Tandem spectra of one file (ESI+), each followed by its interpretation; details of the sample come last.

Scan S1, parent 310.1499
dominant (> 70 %) at m/z 278.123 [C11H20NO7+].
major (30–70 %) at m/z 116.071 [C5H10NO2+], 130.086 [C6H12NO2+].
minor (10–30 %) at m/z 84.045 [C4H6NO+], 84.081 [C5H10N+], 86.097 [C5H12N+], 87.044 [C4H7O2+], 98.060 [C5H8NO+], 102.055 [C4H8NO2+], 124.112 [C8H14N+], 146.081 [C6H12NO3+], 158.082 [C7H12NO3+], 260.113 [C11H18NO6+], 292.139 [C12H22NO7+].
trace (≤ 10 %) at m/z 85.029 [C4H5O2+], 110.060 [C6H8NO+], 111.044 [C6H7O2+], 128.071 [C6H10NO2+], 129.102, 164.070 [C9H10NO2+], 242.102 [C11H16NO5+], 246.096 [C10H16NO6+].
Best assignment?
The ion is C12H24NO8+. Estimated probability 0.97. Eluted at 38 s.

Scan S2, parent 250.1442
dominant (> 70 %) at m/z 250.144 [C14H20NO3+ (precursor)].
trace (≤ 10 %) at m/z 84.044 [C4H6NO+], 86.060 [C4H8NO+], 97.029 [C5H5O2+], 111.044 [C6H7O2+], 126.055 [C6H8NO2+], 127.032, 129.028, 138.055 [C7H8NO2+], 140.071 [C7H10NO2+], 154.086 [C8H12NO2+], 158.081 [C7H12NO3+], 168.066 [C8H10NO3+], 176.107 [C11H14NO+], 190.123 [C12H16NO+], 200.092, 204.102 [C12H14NO2+], 204.139 [C13H18NO+], 206.118 [C12H16NO2+], 218.101, 232.098, 232.134 [C14H18NO2+].
Identity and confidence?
The ion is C14H20NO3+. Estimated probability 0.99. Eluted at 42 s.

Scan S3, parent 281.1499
dominant (> 70 %) at m/z 281.150 [C14H21N2O4+ (precursor)].
minor (10–30 %) at m/z 245.129 [C14H17N2O2+], 263.139 [C14H19N2O3+].
trace (≤ 10 %) at m/z 84.044, 98.060, 126.055 [C6H8NO2+], 134.097, 134.972, 136.062, 138.055 [C7H8NO2+], 144.066 [C6H10NO3+], 162.041, 168.066, 186.076 [C8H12NO4+], 204.087, 221.130, 235.145, 236.112, 249.117, 263.104.
Which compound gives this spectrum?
Ion formula probably C14H21N2O4+. Estimated probability 0.76. Eluted at 42 s.

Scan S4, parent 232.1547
dominant (> 70 %) at m/z 85.029 [C4H5O2+].
major (30–70 %) at m/z 99.044 [C5H7O2+], 232.155 [C11H22NO4+ (precursor)].
minor (10–30 %) at m/z 173.081 [C8H13O4+], 214.123.
trace (≤ 10 %) at m/z 84.044 [C4H6NO+], 94.065 [C6H8N+], 98.060, 113.060, 126.055 [C6H8NO2+], 140.071, 186.128, 208.955.
Identity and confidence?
Lipid: CAR 4:0 (C11H21NO4, [M+H]+). The spectrum gives chain length, not branching or attachment site. Eluted at 43 s.

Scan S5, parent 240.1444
dominant (> 70 %) at m/z 195.123 [C8H19O5+].
major (30–70 %) at m/z 89.060 [C4H9O2+].
minor (10–30 %) at m/z 99.044 [C5H7O2+], 127.039 [C6H7O3+], 133.086 [C6H13O3+], 155.034, 208.061, 222.149.
trace (≤ 10 %) at m/z 82.877, 87.044 [C4H7O2+], 89.107, 105.070 [C8H9+], 111.044 [C6H7O2+], 119.085, 133.101, 139.076 [C8H11O2+], 151.113, 163.074, 180.064, 184.968.
Best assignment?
The ion is C9H22NO6+. Estimated probability 0.96. Eluted at 47 s.

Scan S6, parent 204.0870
dominant (> 70 %) at m/z 138.055 [C7H8NO2+].
major (30–70 %) at m/z 126.055 [C6H8NO2+], 144.066 [C6H10NO3+].
minor (10–30 %) at m/z 84.045 [C4H6NO+], 96.044 [C5H6NO+], 98.060 [C5H8NO+], 168.066 [C8H10NO3+], 186.076 [C8H12NO4+].
trace (≤ 10 %) at m/z 85.029, 97.028 [C5H5O2+], 109.028 [C6H5O2+], 127.039 [C6H7O3+], 142.086, 145.050, 204.086 [C8H14NO5+ (precursor)].
Identity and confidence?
Neutral formula C8H15NO6 ([M+H-H2O]+); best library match N-acetylglucosamine, SMILES CC(=O)NC1C(O)OC(CO)C(O)C1O. Alternative with the same formula: N-Acetyl-D-Mannosamine (CC(=O)NC(C=O)C(O)C(O)C(O)CO). Belongs to Organooxygen compounds. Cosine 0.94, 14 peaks. Eluted at 50 s.

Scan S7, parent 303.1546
dominant (> 70 %) at m/z 303.155 [C13H23N2O6+ (precursor)].
minor (10–30 %) at m/z 186.100, 244.142, 259.129 [C11H19N2O5+].
trace (≤ 10 %) at m/z 135.092, 151.087, 165.102 [C9H13N2O+], 171.076 [C7H11N2O3+], 183.113 [C9H15N2O2+], 187.084, 197.092 [C9H13N2O3+], 199.108 [C9H15N2O3+], 200.116, 211.108 [C10H15N2O3+], 226.131, 238.095, 239.103, 244.106, 252.110, 270.121 [C12H18N2O5+•], 288.131 [C12H20N2O6+•].
Best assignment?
C13H23N2O6+; most likely C13H22N2O6 as [M+H]+. No structure assigned. Likely class: Carboxylic acids and derivatives. Estimated probability 1.00. Eluted at 50 s.
Possible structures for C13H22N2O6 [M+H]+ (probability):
  0.39 CN=C1CC(O)(CO)CC(NC(C(=O)O)C(C)O)=C1OC
  0.14 COC1=C(NCC(C)O)CC(O)(CO)CC1=NCC(=O)O
  0.10 Palythinol, COC1=C(NC(C)CO)CC(O)(CO)CC1=NCC(=O)O
  0.37 something else

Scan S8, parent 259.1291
dominant (> 70 %) at m/z 259.129 [C11H19N2O5+ (precursor)].
minor (10–30 %) at m/z 184.085 [C8H12N2O3+•], 244.106 [C10H16N2O5+•].
trace (≤ 10 %) at m/z 84.081 [C5H10N+], 97.029, 111.044 [C6H7O2+], 112.076 [C6H10NO+], 113.000, 129.055, 151.087 [C8H11N2O+], 163.087, 170.081 [C8H12NO3+], 185.092 [C8H13N2O3+], 199.108 [C9H15N2O3+], 200.116, 208.085, 211.108 [C10H15N2O3+], 212.079 [C9H12N2O4+•], 213.087 [C9H13N2O4+], 223.108 [C11H15N2O3+], 241.119 [C11H17N2O4+], 244.140.
What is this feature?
The ion is C11H19N2O5+. Estimated probability 1.00. Eluted at 51 s.

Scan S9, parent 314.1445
dominant (> 70 %) at m/z 97.029 [C5H5O2+], 115.039 [C5H7O3+], 133.050 [C5H9O4+].
major (30–70 %) at m/z 85.029 [C4H5O2+], 211.060 [C10H11O5+].
minor (10–30 %) at m/z 150.076 [C5H12NO4+], 169.050 [C8H9O4+], 229.071 [C10H13O6+], 247.081 [C10H15O7+], 265.092 [C10H17O8+].
trace (≤ 10 %) at m/z 84.081, 87.044 [C4H7O2+], 99.044, 103.039 [C4H7O3+], 111.044 [C6H7O2+], 127.039 [C6H7O3+], 132.066, 136.062, 139.039 [C7H7O3+], 157.050 [C7H9O4+], 165.076 [C6H13O5+], 187.061 [C8H11O5+].
What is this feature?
C11H24NO9+; most likely C11H20O9 as [M+NH4]+. No structure assigned. Likely class: Organooxygen compounds. Estimated probability 0.98. Eluted at 53 s.

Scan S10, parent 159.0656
dominant (> 70 %) at m/z 85.029 [C4H5O2+], 159.066 [C7H11O4+ (precursor)].
major (30–70 %) at m/z 99.044 [C5H7O2+].
minor (10–30 %) at m/z 81.034 [C5H5O+], 97.029 [C5H5O2+], 97.065 [C6H9O+], 102.055, 109.029 [C6H5O2+], 113.060 [C6H9O2+], 117.055 [C5H9O3+], 127.040 [C6H7O3+], 128.951, 135.946, 146.962, 153.956.
trace (≤ 10 %) at m/z 75.044 [C3H7O2+], 86.097, 111.044 [C6H7O2+], 114.055, 125.961, 141.055 [C7H9O3+], 146.997.
Annotation?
The ion is C7H11O4+. Estimated probability 1.00. Eluted at 55 s.

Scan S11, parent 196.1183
dominant (> 70 %) at m/z 75.044 [C3H7O2+], 87.044 [C4H7O2+].
minor (10–30 %) at m/z 85.029 [C4H5O2+], 99.044 [C5H7O2+], 129.055 [C6H9O3+], 147.065 [C6H11O4+].
trace (≤ 10 %) at m/z 83.049 [C5H7O+], 89.060, 97.029 [C5H5O2+], 101.060 [C5H9O2+], 111.044 [C6H7O2+], 115.039 [C5H7O3+], 136.076, 146.081, 164.057, 164.092.
Which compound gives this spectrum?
C7H18NO5+; most likely C7H14O5 as [M+NH4]+. No structure assigned. Likely class: Organooxygen compounds. Estimated probability 0.96. Eluted at 55 s.
Possible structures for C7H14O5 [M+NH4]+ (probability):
  0.04 2-(dimethoxymethyl)oxolane-3,4-diol, COC(OC)C1OCC(O)C1O
  0.03 5-(hydroxymethyl)-2,4-dimethoxyoxolan-3-ol, COC1OC(CO)C(OC)C1O
  0.03 2-(hydroxymethyl)-4,5-dimethoxyoxolan-3-ol, COC1OC(CO)C(O)C1OC
  0.90 something else

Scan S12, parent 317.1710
dominant (> 70 %) at m/z 317.171 [C14H25N2O6+ (precursor)].
minor (10–30 %) at m/z 258.121 [C11H18N2O5+•], 273.144 [C12H21N2O5+].
trace (≤ 10 %) at m/z 84.081 [C5H10N+], 88.022, 184.090, 186.100, 187.085, 197.092 [C9H13N2O3+], 198.100 [C9H14N2O3+•], 199.108 [C9H15N2O3+], 212.115, 224.092 [C11H14NO4+], 224.116 [C11H16N2O3+•], 225.124 [C11H17N2O3+], 227.102 [C10H15N2O4+], 252.110 [C12H16N2O4+•], 253.118 [C12H17N2O4+], 256.119 [C12H18NO5+], 257.113 [C11H17N2O5+], 284.137 [C13H20N2O5+•], 302.147 [C13H22N2O6+•].
Which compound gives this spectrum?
C14H25N2O6+; most likely C14H24N2O6 as [M+H]+. No structure assigned. Likely class: Carboxylic acids and derivatives. Estimated probability 0.99. Eluted at 56 s.

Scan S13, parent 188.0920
dominant (> 70 %) at m/z 84.045 [C4H6NO+], 111.044 [C6H7O2+], 128.071 [C6H10NO2+].
major (30–70 %) at m/z 83.049 [C5H7O+], 85.029 [C4H5O2+], 126.055 [C6H8NO2+].
minor (10–30 %) at m/z 86.060 [C4H8NO+], 110.060 [C6H8NO+], 129.055 [C6H9O3+], 146.081 [C6H12NO3+], 170.081 [C8H12NO3+], 188.092 [C8H14NO4+ (precursor)].
trace (≤ 10 %) at m/z 82.065 [C5H8N+], 87.044, 98.060 [C5H8NO+], 100.076 [C5H10NO+], 109.002, 114.055 [C5H8NO2+], 142.087, 152.071 [C8H10NO2+].
What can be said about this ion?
The ion is C8H14NO4+. Likely class: Organooxygen compounds. May be an in-source fragment. Estimated probability 1.00. Eluted at 57 s.

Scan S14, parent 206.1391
dominant (> 70 %) at m/z 206.139 [C9H20NO4+ (precursor)].
major (30–70 %) at m/z 98.060 [C5H8NO+].
minor (10–30 %) at m/z 75.044 [C3H7O2+], 114.055, 116.071 [C5H10NO2+], 142.086 [C7H12NO2+], 147.048, 156.066, 161.027, 174.077, 174.113 [C8H16NO3+].
trace (≤ 10 %) at m/z 84.045 [C4H6NO+], 84.081 [C5H10N+], 86.060 [C4H8NO+], 87.044 [C4H7O2+], 88.076 [C4H10NO+], 97.029 [C5H5O2+], 99.044 [C5H7O2+], 111.044 [C6H7O2+], 112.076 [C6H10NO+], 126.055 [C6H8NO2+], 147.065 [C6H11O4+].
Best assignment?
The ion is C9H20NO4+. Estimated probability 0.91. Eluted at 58 s.

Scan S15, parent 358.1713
dominant (> 70 %) at m/z 358.170 [C13H28NO10+ (precursor)].
major (30–70 %) at m/z 75.044 [C3H7O2+], 85.029 [C4H5O2+], 127.039 [C6H7O3+], 145.050 [C6H9O4+].
minor (10–30 %) at m/z 83.049 [C5H7O+], 87.044 [C4H7O2+], 91.039 [C3H7O3+], 97.029 [C5H5O2+], 99.044 [C5H7O2+], 111.044 [C6H7O2+], 129.055 [C6H9O3+], 147.065 [C6H11O4+], 159.066 [C7H11O4+], 163.060 [C6H11O5+], 177.076 [C7H13O5+], 255.166.
trace (≤ 10 %) at m/z 101.060 [C5H9O2+], 109.029 [C6H5O2+], 115.039 [C5H7O3+], 133.050 [C5H9O4+], 255.086 [C12H15O6+].
What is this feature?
C13H28NO10+; most likely C13H24O10 as [M+NH4]+. No structure assigned. Likely class: Organooxygen compounds. Estimated probability 1.00. Eluted at 58 s.

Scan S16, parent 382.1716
dominant (> 70 %) at m/z 138.055 [C7H8NO2+].
major (30–70 %) at m/z 126.055 [C6H8NO2+], 144.066 [C6H10NO3+], 168.066 [C8H10NO3+], 186.076 [C8H12NO4+], 204.087 [C8H14NO5+].
minor (10–30 %) at m/z 84.045 [C4H6NO+], 98.060 [C5H8NO+].
trace (≤ 10 %) at m/z 83.049, 96.044 [C5H6NO+], 97.028 [C5H5O2+], 109.029, 111.044 [C6H7O2+], 127.040, 128.071 [C6H10NO2+], 170.081 [C8H12NO3+], 180.066, 210.077 [C10H12NO4+], 218.103, 270.097 [C12H16NO6+], 290.124 [C12H20NO7+], 332.134 [C14H22NO8+].
Identity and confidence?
C15H28NO10+; most likely C15H27NO10 as [M+H]+. No structure assigned. Estimated probability 0.99. Eluted at 60 s.

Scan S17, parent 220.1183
dominant (> 70 %) at m/z 85.029 [C4H5O2+], 111.044 [C6H7O2+], 128.071 [C6H10NO2+], 170.081 [C8H12NO3+].
major (30–70 %) at m/z 83.049 [C5H7O+], 84.045 [C4H6NO+], 126.055 [C6H8NO2+], 129.055 [C6H9O3+], 188.092 [C8H14NO4+].
minor (10–30 %) at m/z 86.060 [C4H8NO+], 110.060 [C6H8NO+], 146.081 [C6H12NO3+], 152.071 [C8H10NO2+].
trace (≤ 10 %) at m/z 82.065 [C5H8N+], 98.060 [C5H8NO+], 99.044 [C5H7O2+], 100.076 [C5H10NO+], 113.060 [C6H9O2+], 114.055 [C5H8NO2+], 142.087 [C7H12NO2+], 188.128, 202.108 [C9H16NO4+].
Annotation?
C9H18NO5+; most likely C9H17NO5 as [M+H]+. No structure assigned. Likely class: Organooxygen compounds. Estimated probability 0.99. Eluted at 61 s.

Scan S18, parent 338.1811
dominant (> 70 %) at m/z 160.097 [C7H14NO3+].
major (30–70 %) at m/z 306.155 [C13H24NO7+].
minor (10–30 %) at m/z 84.045 [C4H6NO+], 87.044 [C4H7O2+], 98.060 [C5H8NO+], 118.086 [C5H12NO2+], 121.029 [C7H5O2+], 127.032, 128.071 [C6H10NO2+], 130.086 [C6H12NO2+], 142.087 [C7H12NO2+], 144.102 [C7H14NO2+], 146.081 [C6H12NO3+], 174.112 [C8H16NO3+], 178.108 [C7H16NO4+], 288.143.
trace (≤ 10 %) at m/z 84.081 [C5H10N+], 85.029 [C4H5O2+], 88.076 [C4H10NO+], 102.055 [C4H8NO2+], 112.076 [C6H10NO+], 114.091 [C6H12NO+].
Identity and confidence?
C14H28NO8+; most likely C14H27NO8 as [M+H]+. No structure assigned. Estimated probability 0.98. Eluted at 64 s.

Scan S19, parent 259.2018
dominant (> 70 %) at m/z 112.076 [C6H10NO+], 259.202 [C13H27N2O3+ (precursor)].
trace (≤ 10 %) at m/z 84.081 [C5H10N+], 101.060, 111.044, 129.055 [C6H9O3+], 130.086 [C6H12NO2+], 147.065, 172.133 [C9H18NO2+], 189.160 [C9H21N2O2+], 200.128, 241.228.
Identity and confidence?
Ion formula probably C13H27N2O3+. Estimated probability 0.84. Eluted at 73 s.

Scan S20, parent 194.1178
dominant (> 70 %) at m/z 194.118 [C11H16NO2+ (precursor)].
minor (10–30 %) at m/z 179.094 [C10H13NO2+•].
trace (≤ 10 %) at m/z 115.075 [C6H11O2+], 120.081 [C8H10N+], 121.089 [C8H11N+•], 121.989, 134.096 [C9H12N+], 135.044 [C8H7O2+], 141.970, 152.070 [C8H10NO2+], 162.092 [C10H12NO+], 164.070 [C9H10NO2+], 170.974, 176.071, 176.107 [C11H14NO+].
Annotation?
C11H16NO2+; most likely C11H15NO2 as [M+H]+. No structure assigned. Estimated probability 0.74. Eluted at 75 s.
Possible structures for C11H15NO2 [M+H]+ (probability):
  0.32 3-[4-(dimethylamino)phenyl]propanoic acid, CN(C)c1ccc(CCC(=O)O)cc1
  0.68 something else

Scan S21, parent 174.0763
dominant (> 70 %) at m/z 132.066 [C5H10NO3+].
major (30–70 %) at m/z 100.039 [C4H6NO2+], 142.050 [C6H8NO3+].
minor (10–30 %) at m/z 96.044 [C5H6NO+], 114.055 [C5H8NO2+], 128.071 [C6H10NO2+], 174.076 [C7H12NO4+ (precursor)].
trace (≤ 10 %) at m/z 82.029, 86.060 [C4H8NO+], 88.076, 118.050 [C4H8NO3+], 156.066 [C7H10NO3+].
Best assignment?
C7H12NO4+; most likely C7H11NO4 as [M+H]+. No structure assigned. Estimated probability 0.91. Eluted at 80 s.

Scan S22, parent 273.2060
dominant (> 70 %) at m/z 111.044 [C6H7O2+], 161.081 [C7H13O4+].
major (30–70 %) at m/z 115.076 [C6H11O2+], 129.055 [C6H9O3+], 143.070 [C7H11O3+].
minor (10–30 %) at m/z 83.049 [C5H7O+], 101.060 [C5H9O2+].
trace (≤ 10 %) at m/z 84.081, 86.096, 97.065 [C6H9O+], 147.065 [C6H11O4+], 174.076, 231.135, 255.148.
What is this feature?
C15H29O4+; most likely C15H28O4 as [M+H]+. No structure assigned. Likely class: Fatty Acyls. Estimated probability 0.99. Eluted at 84 s.

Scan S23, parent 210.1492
dominant (> 70 %) at m/z 210.149 [C12H20NO2+ (precursor)].
minor (10–30 %) at m/z 85.029 [C4H5O2+], 107.086 [C8H11+].
trace (≤ 10 %) at m/z 79.054 [C6H7+], 83.049 [C5H7O+], 87.044 [C4H7O2+], 91.054 [C7H7+], 99.044 [C5H7O2+], 101.060 [C5H9O2+], 105.070 [C8H9+], 111.008, 111.044 [C6H7O2+], 129.055, 143.034, 143.070, 147.064, 150.092 [C9H12NO+], 151.076 [C9H11O2+], 164.108 [C10H14NO+], 175.060, 192.102, 195.076.
Which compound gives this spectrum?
The ion is C12H20NO2+. Estimated probability 0.98. Eluted at 89 s.

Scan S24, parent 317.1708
dominant (> 70 %) at m/z 317.172 [C14H25N2O6+ (precursor)].
minor (10–30 %) at m/z 186.100, 270.121 [C12H18N2O5+•].
trace (≤ 10 %) at m/z 88.022, 116.053, 127.032, 156.059, 197.092 [C9H13N2O3+], 199.108 [C9H15N2O3+], 200.049, 200.116, 211.108 [C10H15N2O3+], 225.124 [C11H17N2O3+], 226.132 [C11H18N2O3+•], 227.140 [C11H19N2O3+], 239.103 [C11H15N2O4+], 241.155 [C12H21N2O3+], 243.098 [C10H15N2O5+], 252.111 [C12H16N2O4+•], 258.158, 259.129 [C11H19N2O5+], 302.147 [C13H22N2O6+•].
Identity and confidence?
C14H25N2O6+; most likely C14H24N2O6 as [M+H]+. No structure assigned. Likely class: Carboxylic acids and derivatives. Estimated probability 0.98. Eluted at 96 s.

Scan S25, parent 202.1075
dominant (> 70 %) at m/z 84.045 [C4H6NO+], 126.055 [C6H8NO2+].
major (30–70 %) at m/z 75.044 [C3H7O2+], 99.044 [C5H7O2+], 142.086 [C7H12NO2+], 202.107 [C9H16NO4+ (precursor)].
minor (10–30 %) at m/z 83.049 [C5H7O+], 85.029 [C4H5O2+], 97.065 [C6H9O+], 98.060 [C5H8NO+], 100.076 [C5H10NO+], 110.060 [C6H8NO+], 111.044 [C6H7O2+], 112.076 [C6H10NO+], 112.935, 124.076 [C7H10NO+], 125.060 [C7H9O2+], 128.071 [C6H10NO2+], 140.071 [C7H10NO2+], 152.071 [C8H10NO2+], 170.082 [C8H12NO3+], 184.097 [C9H14NO3+].
Best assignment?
The ion is C9H16NO4+. Estimated probability 1.00. Eluted at 101 s.

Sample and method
Source given for the study: environmental samples
Acquired on: Q Exactive
Material: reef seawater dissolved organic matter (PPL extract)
Extract: solid-phase extraction (PPL)
Setting: coral reef, Moorea
Title: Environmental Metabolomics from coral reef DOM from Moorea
